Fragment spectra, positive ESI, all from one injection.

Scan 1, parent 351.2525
strong (>30%): 179.1427 [C12H19O+] 277.2156 [C18H29O2+] 351.2521 [C21H35O4+ precursor]
medium (5-30%): 71.0860 [C5H11+] 81.0702 [C6H9+] 93.0702 [C7H9+] 99.0807 [C6H11O+] 107.0856 [C8H11+] 121.1013 [C9H13+] 135.1167 [C10H15+]
ID: The ion is C21H35O4+. tR 14.7 min.

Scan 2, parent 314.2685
strong (>30%): 254.2471 [C16H32NO+] 296.2577 [C18H34NO2+]
medium (5-30%): 219.2101 237.2207 255.2313 314.2670 [C18H36NO3+ precursor]
weak (<5%): 57.0705 [C4H9+] 71.0859 [C5H11+] 139.1114 [C9H15O+] 149.1321
ID: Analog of N-(10-hydroxy-10-methylundecyl)acetamide (CC(=O)NCCCCCCCCCC(C)(C)O); mass difference +70.0419, +C4H6O. 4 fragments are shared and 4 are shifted. So [M+H]+ of C18H35NO3. The formula is firmer than the structure. tR 14.1 min.

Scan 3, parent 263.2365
strong (>30%): 95.0858 [C7H11+] 263.2363 [C18H31O+ precursor]
medium (5-30%): 67.0547 [C5H7+] 81.0702 [C6H9+] 109.1012 [C8H13+] 121.1011 [C9H13+] 123.1169 [C9H15+] 147.1168 [C11H15+] 187.1479 245.2256 [C18H29+]
ID: The ion is C18H31O+. tR 14.4 min.

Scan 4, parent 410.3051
strong (>30%): 392.2940 [C27H38NO+] 410.3048 [C27H40NO2+ precursor]
medium (5-30%): 67.9483 251.1786 [C19H23+] 380.2939 [C26H38NO+]
weak (<5%): 67.9522 92.8923 97.0023 335.2366 374.2824
ID: Best ion formula, uncertain: C27H40NO2+. tR 14.0 min.
Chance of each structure: Veratramine, Cc1c(C(C)C2NCC(C)CC2O)ccc2c1CC1C2CC=C2CC(O)CCC21C as [M+H]+ 12%; CC(CCC(=O)NC1CC1)C1CCC2C3C(=O)CC4CC(O)CCC4(C)C3CC(O)C12C as [M+H-2H2O]+ (in silico) 6%; something else 82%

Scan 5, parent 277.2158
strong (>30%): 137.0595 [C8H9O2+] 277.2151 [C18H29O2+ precursor]
medium (5-30%): 81.0703 [C6H9+] 83.0859 [C6H11+] 93.0701 [C7H9+] 95.0857 [C7H11+] 107.0857 [C8H11+] 121.1011 [C9H13+] 135.1166 [C10H15+] 149.1321 [C11H17+]
ID: The ion is C18H29O2+. tR 14.2 min.

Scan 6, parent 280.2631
strong (>30%): 245.2258 [C18H29+] 263.2363 [C18H31O+] 280.2627 [C18H34NO+ precursor]
medium (5-30%): 69.0704 [C5H9+] 81.0703 [C6H9+] 83.0859 [C6H11+] 95.0858 [C7H11+] 97.1013 [C7H13+] 109.1013 [C8H13+] 123.1168 [C9H15+]
ID: The ion is C18H34NO+. tR 15.8 min.

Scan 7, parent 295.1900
strong (>30%): 137.0595 [C8H9O2+] 277.1794 [C17H25O3+] 295.1897 [C17H27O4+ precursor]
medium (5-30%): 111.0443 [C6H7O2+] 203.1793 [C15H23+] 231.1738 [C16H23O+] 249.1844 [C16H25O2+] 277.2140
weak (<5%): 135.1168 [C10H15+] 147.1165 [C11H15+]
ID: Ion C17H27O4+, likely [M+H]+ of C17H26O4; structure open. tR 13.9 min.

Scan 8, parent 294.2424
strong (>30%): 71.0861 [C5H11+] 99.0807 [C6H11O+] 179.1427 [C12H19O+] 196.1693 [C12H22NO+] 277.2156 [C18H29O2+] 294.2423 [C18H32NO2+ precursor]
medium (5-30%): 121.1011 [C9H13+] 135.1168 [C10H15+] 161.1322 [C12H17+] 259.2049 [C18H27O+]
ID: The ion is C18H32NO2+. tR 14.2 min.

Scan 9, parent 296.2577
strong (>30%): 121.1011 [C9H13+] 135.1167 [C10H15+] 233.2258 [C17H29+] 261.2206 [C18H29O+] 278.2188 279.2314 [C18H31O2+] 296.2579 [C18H34NO2+ precursor]
medium (5-30%): 81.0702 [C6H9+] 83.0859 [C6H11+] 95.0858 [C7H11+]
ID: The ion is C18H34NO2+. tR 15.7 min.

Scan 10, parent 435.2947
strong (>30%): 89.0600 [C4H9O2+] 145.1220 [C8H17O2+ (*CCOCCOCCCC)] 155.0700 [C8H11O3+] 163.1326 [C8H19O3+ (*OCCOCCOCCCC)] 217.1066 [C10H17O5+] 317.1950 [C16H29O6+ (*CCOC(=O)CCCCC(=O)OCCOCCOCCCC)]
medium (5-30%): 101.0963 [C6H13O+ (*CCOCCCC)] 107.0704 [C4H11O3+] 255.1582 273.1686 [C14H25O5+ (*C(=O)CCCCC(=O)OCCOCCOCCCC)]
ID: Neutral formula C22H42O8 ([M+H]+); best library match Bis[2-(2-butoxyethoxy)ethyl] hexandioate, SMILES CCCCOCCOCCOC(=O)CCCCC(=O)OCCOCCOCCCC. tR 15.4 min.

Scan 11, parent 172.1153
strong (>30%): 57.0705 [C4H9+] 59.9908 [CH2NS+] 116.0529 [C5H10NS+]
weak (<5%): 130.9658 148.9769 172.1149 [C9H18NS+ precursor]
ID: Ion C9H18NS+, likely [M+H]+ of C9H17NS; structure open. tR 14.0 min.
Chance of each structure for C9H17NS [M+H]+: 1-isothiocyanato-2,4,4-trimethylpentane, CC(CN=C=S)CC(C)(C)C 14%; CC(C)CCCCCN=C=S (in silico) 7%; 1-isothiocyanatooctane, CCCCCCCCN=C=S 5%; something else 74%

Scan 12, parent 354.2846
strong (>30%): 103.0755 [C5H11O2+]
medium (5-30%): 59.0497 [C3H7O+] 175.1326 [C9H19O3+] 354.2839 [C17H40NO6+ precursor]
weak (<5%): 87.0444 [C4H7O2+] 101.0965 119.0701 [C5H11O3+] 121.0858 163.1326 331.9152
ID: Ion C17H40NO6+, likely [M+NH4]+ of C17H36O6; structure open. tR 14.1 min.
Chance of each structure for C17H36O6 [M+NH4]+: CCCCOCCOCCOCOCCOCCOCCCC 42%; something else 58%

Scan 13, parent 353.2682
strong (>30%): 261.2207 [C18H29O+] 353.2678 [C21H37O4+ precursor]
medium (5-30%): 81.0702 [C6H9+] 95.0857 [C7H11+] 109.1013 [C8H13+] 121.1010 [C9H13+] 123.1167 [C9H15+] 135.1166 [C10H15+] 149.1324 [C11H17+] 243.2102 [C18H27+]
ID: The ion is C21H37O4+. Class: Fatty Acyls. tR 15.1 min.

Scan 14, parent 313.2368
strong (>30%): 277.2157 [C18H29O2+]
medium (5-30%): 107.0857 [C8H11+] 121.1010 [C9H13+] 135.1162 [C10H15+] 267.1735 285.1848 295.2266 [C18H31O3+] 313.2368 [C18H33O4+ precursor]
weak (<5%): 95.0858 [C7H11+] 259.2059 [C18H27O+]
ID: The ion is C18H33O4+. tR 14.9 min.

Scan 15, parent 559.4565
strong (>30%): 135.1165 [C10H15+] 217.1944 [C16H25+] 235.2053 [C16H27O+] 253.2160 [C16H29O2+] 487.4135 [C32H55O3+] 505.4242 [C32H57O4+] 523.4344 [C32H59O5+]
medium (5-30%): 81.0702 [C6H9+] 95.0858 [C7H11+] 121.1010 [C9H13+]
ID: Ion C32H63O7+, likely [M+H]+ of C32H62O7; structure open. tR 15.7 min.
Chance of each structure for C32H62O7 [M+H]+: O=C(O)CCCCCCCCC(O)CCCCCCOC(=O)CCCCCCCCC(O)CCCCCCO 10%; O=C(O)CCCCCCCCC(CCCCCCO)OC(=O)CCCCCCCCC(O)CCCCCCO 6%; something else 84%

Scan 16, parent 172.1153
strong (>30%): 57.0705 [C4H9+] 59.9908 [CH2NS+] 116.0529 [C5H10NS+]
medium (5-30%): 172.1147 [C9H18NS+ precursor]
weak (<5%): 53.0028 68.0302 130.9663 148.9771
ID: Ion C9H18NS+, likely [M+H]+ of C9H17NS; structure open. tR 15.8 min.
Chance of each structure for C9H17NS [M+H]+: 1-isothiocyanato-2,4,4-trimethylpentane, CC(CN=C=S)CC(C)(C)C 12%; 1-isothiocyanatooctane, CCCCCCCCN=C=S 11%; CC(C)CCCCCN=C=S (in silico) 9%; 1-isothiocyanato-2-methylheptane, CCCCCC(C)CN=C=S 3%; something else 65%

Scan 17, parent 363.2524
strong (>30%): 345.2419 [C22H33O3+] 363.2521 [C22H35O4+ precursor]
medium (5-30%): 135.1167 [C10H15+] 153.1273 [C10H17O+] 191.1065 [C12H15O2+] 203.1426 [C14H19O+] 217.1432 [C11H21O4+] 317.2466 [C21H33O2+]
weak (<5%): 69.0703 [C5H9+] 165.1275 [C11H17O+]
ID: The ion is C22H35O4+. Class: Organooxygen compounds. tR 14.9 min.

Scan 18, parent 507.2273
strong (>30%): 238.1222 [C16H16NO+ (*CC(Cc1ccccc1)NC(=O)c1ccccc1)] 256.1326 [C16H18NO2+]
medium (5-30%): 105.0336 [C7H5O+ benzoyl] 117.0698 [C9H9+] 224.1068 [C15H14NO+ (*C(Cc1ccccc1)NC(=O)c1ccccc1)] 252.1017 [C16H14NO2+]
weak (<5%): 91.0546 122.0600 134.0962 [C9H12N+] 239.1056 [C16H15O2+]
ID: Neutral formula C32H30N2O4 ([M+H]+); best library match Asperphenamate, SMILES O=C(NC(COC(=O)C(Cc1ccccc1)NC(=O)c1ccccc1)Cc1ccccc1)c1ccccc1. tR 14.5 min.

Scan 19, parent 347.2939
strong (>30%): 95.0859 [C7H11+] 109.1011 [C8H13+] 121.1012 [C9H13+] 127.1117 [C8H15O+] 135.1167 [C10H15+] 153.1271 [C10H17O+] 189.1635 [C14H21+] 243.2100 [C18H27+] 329.2831 [C23H37O+] 347.2934 [C23H39O2+ precursor]
ID: The ion is C23H39O2+. tR 15.9 min.

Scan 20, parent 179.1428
strong (>30%): 179.1426 [C12H19O+ precursor]
medium (5-30%): 67.0547 [C5H7+] 79.0546 [C6H7+] 81.0703 [C6H9+] 93.0701 [C7H9+] 95.0858 [C7H11+] 97.0650 [C6H9O+] 119.0854 [C9H11+] 133.1010 [C10H13+] 161.1321 [C12H17+]
ID: The ion is C12H19O+. tR 15.6 min.

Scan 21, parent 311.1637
strong (>30%): 265.1581 [C19H21O+] 283.1687 [C19H23O2+] 311.1643 [C20H23O3+ precursor]
medium (5-30%): 223.1110 [C16H15O+] 267.1737 [C19H23O+]
weak (<5%): 222.1032 225.1274 [C16H17O+] 241.1216 250.1356
ID: The ion is C20H23O3+. tR 15.2 min.

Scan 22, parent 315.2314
strong (>30%): 315.2307 [C21H31O2+ precursor]
medium (5-30%): 81.0703 [C6H9+] 95.0857 [C7H11+] 107.0857 [C8H11+] 109.1012 [C8H13+] 111.0440 [C6H7O2+] 121.1012 [C9H13+] 135.1166 [C10H15+] 149.1323 [C11H17+] 153.0907 [C9H13O2+]
ID: The ion is C21H31O2+. tR 14.5 min.

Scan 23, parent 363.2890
strong (>30%): 149.1323 [C11H17+] 173.1321 [C13H17+] 191.1428 [C13H19O+] 209.1532 [C13H21O2+] 345.2787 [C23H37O2+] 363.2889 [C23H39O3+ precursor]
medium (5-30%): 95.0858 [C7H11+] 107.0857 [C8H11+] 109.1014 [C8H13+] 167.1427 [C11H19O+]
ID: Best ion formula, uncertain: C23H39O3+. tR 15.3 min.

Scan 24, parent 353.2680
strong (>30%): 243.2101 [C18H27+] 261.2206 [C18H29O+] 353.2677 [C21H37O4+ precursor]
medium (5-30%): 81.0702 [C6H9+] 95.0858 [C7H11+] 109.1013 [C8H13+] 121.1010 [C9H13+] 135.1165 [C10H15+] 149.1323 [C11H17+] 163.1479 [C12H19+]
ID: Lipid MG 18:3 (C21H36O4, [M+H]+); chains and positions are not fixed. tR 14.3 min.

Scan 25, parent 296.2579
strong (>30%): 279.2312 [C18H31O2+] 296.2581 [C18H34NO2+ precursor]
medium (5-30%): 81.0703 [C6H9+] 95.0858 [C7H11+] 109.1013 [C8H13+] 121.1013 [C9H13+] 125.0959 [C8H13O+] 251.2363 [C17H31O+] 261.2209 [C18H29O+] 278.2194
ID: The ion is C18H34NO2+. tR 15.0 min.

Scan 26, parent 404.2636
strong (>30%): 277.2156 [C18H29O2+] 295.2261 [C18H31O3+]
medium (5-30%): 67.9558 99.0808 [C6H11O+] 139.1114 [C9H15O+] 151.1112 [C10H15O+] 323.2207 [C19H31O4+] 341.2320 [C19H33O5+] 369.2268 [C20H33O6+] 387.2352
ID: Ion C20H38NO7+, likely [M+NH4]+ of C20H34O7; structure open. tR 14.3 min.

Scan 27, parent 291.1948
strong (>30%): 95.0494 [C6H7O+] 131.0853 [C10H11+] 145.1007 [C11H13+] 273.1841 [C18H25O2+] 291.1955 [C18H27O3+ precursor]
medium (5-30%): 57.0342 91.0544 [C7H7+] 109.0648 [C7H9O+] 147.0803 [C10H11O+] 217.1578 [C15H21O+]
ID: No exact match. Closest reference: 12,15-dihydroxy-7-methyl-8-oxabicyclo[11.3.0]hexadeca-2,10-dien-9-one, CC1CCCC=CC2CC(O)CC2C(O)C=CC(=O)O1 ([M+H-H2O]+ 263.1642), shifted by +28.0313 (+C2H4). 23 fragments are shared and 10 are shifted. Ion formula C18H27O3+. Treat the relationship as a lead only. tR 14.4 min.

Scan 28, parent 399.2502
strong (>30%): 57.0705 [C4H9+] 101.0963 [C6H13O+] 199.0726 [C6H16O5P+] 299.1612 [C12H28O6P+] 399.2495 [C18H40O7P+ precursor]
medium (5-30%): 55.0548 [C4H7+] 67.9879 83.0859 [C6H11+] 98.9843 [H4O4P+] 143.0102 [C2H8O5P+]
ID: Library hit: Tri(butoxyethyl)phosphate; C18H39O7P; [M+H]+; C(CCC)OCCOP(=O)(OCCOCCCC)OCCOCCCC. tR 15.8 min.

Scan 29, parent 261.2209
strong (>30%): 261.2208 [C18H29O+ precursor]
medium (5-30%): 81.0702 [C6H9+] 93.0702 [C7H9+] 107.0856 [C8H11+] 109.1012 [C8H13+] 121.1011 [C9H13+] 135.1166 [C10H15+] 149.1323 [C11H17+] 163.1481 [C12H19+] 243.2103 [C18H27+]
ID: The ion is C18H29O+. tR 15.1 min.

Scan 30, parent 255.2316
strong (>30%): 57.0705 [C4H9+] 69.0704 [C5H9+] 71.0860 [C5H11+] 83.0859 [C6H11+] 95.0857 [C7H11+] 97.1015 [C7H13+] 135.1167 [C10H15+] 149.1323 219.2104 [C16H27+] 237.2208 [C16H29O+]
ID: The ion is C16H31O2+. tR 14.9 min.

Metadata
Organism or sample type: Solanum swartzianum
Acquired on: Q Exactive Plus
Preparation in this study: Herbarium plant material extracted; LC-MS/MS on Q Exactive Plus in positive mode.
Material: herbarium plant specimen
Method: positive mode, Q Exactive Plus
Dataset: RFA Herbarium Solanum samples 2018
Accession: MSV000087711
